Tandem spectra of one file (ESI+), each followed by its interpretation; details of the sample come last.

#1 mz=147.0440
64.9270, 4
65.0384, 21 C5H5+
91.0540, 100 C7H7+
119.0490, 32 C8H7O+
-> Ion formula C9H7O2+; adduct and structure open. (p = 1.00). Retention 4.6 min.

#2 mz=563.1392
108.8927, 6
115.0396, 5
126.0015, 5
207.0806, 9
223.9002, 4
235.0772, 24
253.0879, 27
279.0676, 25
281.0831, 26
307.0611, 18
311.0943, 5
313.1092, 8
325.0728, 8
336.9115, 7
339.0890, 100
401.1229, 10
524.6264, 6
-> Unknown. Retention 4.6 min.

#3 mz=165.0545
55.0177, 100 C3H3O+
91.0540, 16 C7H7+
119.0490, 13 C8H7O+
123.0440, 3
-> Ion formula C9H9O3+; adduct and structure open. (p = 1.00). Retention 4.6 min.

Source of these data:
Sample origin: Piper
Mass spectrometer: Orbitrap ID-X
Preparation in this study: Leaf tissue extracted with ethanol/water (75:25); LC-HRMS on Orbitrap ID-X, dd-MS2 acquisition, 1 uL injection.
Material: leaf
Extract: ethanol/water 75:25
Method: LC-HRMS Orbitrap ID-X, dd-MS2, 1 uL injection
Dataset: Piper Plants LC-HRMS Screening
